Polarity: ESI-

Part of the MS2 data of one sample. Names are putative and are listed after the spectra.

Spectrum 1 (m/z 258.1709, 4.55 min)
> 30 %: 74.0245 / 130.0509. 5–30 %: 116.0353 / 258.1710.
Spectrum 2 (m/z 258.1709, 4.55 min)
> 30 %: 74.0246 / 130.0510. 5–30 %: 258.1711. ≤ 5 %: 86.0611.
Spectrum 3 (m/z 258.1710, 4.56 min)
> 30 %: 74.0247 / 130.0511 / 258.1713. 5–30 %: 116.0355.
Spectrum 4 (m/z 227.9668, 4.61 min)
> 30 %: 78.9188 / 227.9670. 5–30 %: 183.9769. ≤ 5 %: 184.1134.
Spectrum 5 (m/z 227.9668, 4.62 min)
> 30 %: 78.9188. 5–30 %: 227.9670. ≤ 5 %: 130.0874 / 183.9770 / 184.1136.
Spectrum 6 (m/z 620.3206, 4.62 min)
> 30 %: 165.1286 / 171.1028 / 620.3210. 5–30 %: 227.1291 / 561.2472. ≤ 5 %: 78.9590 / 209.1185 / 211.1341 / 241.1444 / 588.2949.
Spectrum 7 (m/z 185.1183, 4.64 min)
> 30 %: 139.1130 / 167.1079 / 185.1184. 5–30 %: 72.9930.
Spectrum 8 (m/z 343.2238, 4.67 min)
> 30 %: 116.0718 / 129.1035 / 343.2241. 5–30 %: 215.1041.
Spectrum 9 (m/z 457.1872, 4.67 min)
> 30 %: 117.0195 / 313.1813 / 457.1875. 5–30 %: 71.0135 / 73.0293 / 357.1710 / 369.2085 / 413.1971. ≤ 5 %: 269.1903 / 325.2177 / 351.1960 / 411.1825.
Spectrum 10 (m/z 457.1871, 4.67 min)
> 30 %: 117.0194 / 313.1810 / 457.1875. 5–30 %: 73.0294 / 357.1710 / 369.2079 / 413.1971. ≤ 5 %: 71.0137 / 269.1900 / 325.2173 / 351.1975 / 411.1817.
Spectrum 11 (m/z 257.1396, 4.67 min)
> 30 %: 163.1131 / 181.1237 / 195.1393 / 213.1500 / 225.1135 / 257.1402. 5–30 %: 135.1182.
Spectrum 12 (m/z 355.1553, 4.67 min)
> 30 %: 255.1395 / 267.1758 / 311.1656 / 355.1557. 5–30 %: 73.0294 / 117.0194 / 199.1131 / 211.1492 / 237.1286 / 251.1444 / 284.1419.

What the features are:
1 (258.1709): Likely formula C13H25NO4 ([M-H]-, ion C13H24NO4-). Class: Carboxylic acids and derivatives.
Peak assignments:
  74.0245 C2H4NO2-
  116.0353 C4H6NO3-
  130.0509 C5H8NO3-
  258.1710 C13H24NO4- (precursor)
Chance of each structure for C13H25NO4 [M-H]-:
  3-hydroxyundecanoyl glycine, CCCCCCCCC(O)CC(=O)NCC(=O)O (in silico): 0.11
  none of these: 0.89
2 (258.1709): Likely formula C13H25NO4 ([M-H]-, ion C13H24NO4-). Class: Carboxylic acids and derivatives. Estimated probability 0.99.
Peak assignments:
  74.0246 C2H4NO2-
  130.0510 C5H8NO3-
  258.1711 C13H24NO4- (precursor)
3 (258.1710): Likely formula C13H25NO4 ([M-H]-, ion C13H24NO4-).
Peak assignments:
  74.0247 C2H4NO2-
  116.0355 C4H6NO3-
  130.0511 C5H8NO3-
  258.1713 C13H24NO4- (precursor)
Chance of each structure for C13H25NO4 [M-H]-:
  3-hydroxyundecanoyl glycine, CCCCCCCCC(O)CC(=O)NCC(=O)O (in silico): 0.11
  none of these: 0.89
4 (227.9668): Likely formula C8H8BrNO2 ([M-H]-, ion C8H7BrNO2-).
Peak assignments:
  78.9188 Br-
  183.9769 C7H7BrN- (CO2 lost)
  227.9670 C8H7BrNO2- (precursor)
5 (227.9668): Likely formula C8H8BrNO2 ([M-H]-, ion C8H7BrNO2-).
Peak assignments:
  78.9188 Br-
  227.9670 C8H7BrNO2- (precursor)
6 (620.3206): Likely formula C29H52NO11P ([M-H]-, ion C29H51NO11P-). Estimated probability 0.95.
Peak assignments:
  78.9590 O3P-
  165.1286 C11H17O-
  171.1028 C9H15O3-
  209.1185 C12H17O3-
  211.1341 C12H19O3-
  227.1291 C12H19O4-
  241.1444 C13H21O4-
  561.2472 C26H42O11P- (C3H9N lost)
  588.2949 C28H47NO10P- (CH4O lost)
  620.3210 C29H51NO11P- (precursor)
7 (185.1183): Composition C10H17O3-; not identified further. Estimated probability 1.00.
Peak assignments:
  72.9930 C2HO3-
  139.1130 C9H15O- (CH2O2 lost)
  167.1079 C10H15O2- (H2O lost)
  185.1184 C10H17O3- (precursor)
8 (343.2238): Likely formula C17H32N2O5 ([M-H]-, ion C17H31N2O5-). Class: Carboxylic acids and derivatives. Estimated probability 0.99.
Peak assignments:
  116.0718 C5H10NO2-
  129.1035 C6H13N2O-
  215.1041 C9H15N2O4-
  343.2241 C17H31N2O5- (precursor)
Chance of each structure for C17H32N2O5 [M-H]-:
  CCCCCCCC(O)CC(=O)NCC(=O)NC(C(=O)O)C(C)C (in silico): 0.22
  none of these: 0.78
9 (457.1872): Composition C25H29O8-; not identified further.
Peak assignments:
  71.0135 C3H3O2-
  73.0293 C3H5O2-
  117.0195 C4H5O4-
  313.1813 C20H25O3-
  357.1710 C21H25O5-
  413.1971 C24H29O6- (CO2 lost)
  457.1875 C25H29O8- (precursor)
10 (457.1871): Composition C25H29O8-; not identified further. Estimated probability 0.98.
Peak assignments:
  73.0294 C3H5O2-
  117.0194 C4H5O4-
  313.1810 C20H25O3-
  357.1710 C21H25O5-
  369.2079 C23H29O4- (C2O4 lost)
  411.1817 C24H27O6- (CH2O2 lost)
  413.1971 C24H29O6- (CO2 lost)
  457.1875 C25H29O8- (precursor)
11 (257.1396): Likely formula C13H22O5 ([M-H]-, ion C13H21O5-). Estimated probability 0.99.
Peak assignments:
  135.1182 C10H15-
  163.1131 C11H15O- (C2H6O4 lost)
  181.1237 C11H17O2- (C2H4O3 lost)
  195.1393 C12H19O2- (CH2O3 lost)
  213.1500 C12H21O3- (CO2 lost)
  225.1135 C12H17O4- (CH4O lost)
  257.1402 C13H21O5- (precursor)
12 (355.1553): Composition C21H23O5-; not identified further. Estimated probability 1.00.
Peak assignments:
  73.0294 C3H5O2-
  117.0194 C4H5O4-
  199.1131 C14H15O-
  211.1492 C16H19-
  237.1286 C17H17O-
  251.1444 C18H19O-
  255.1395 C17H19O2-
  267.1758 C19H23O- (C2O4 lost)
  284.1419 C18H20O3-•
  311.1656 C20H23O3- (CO2 lost)
  355.1557 C21H23O5- (precursor)
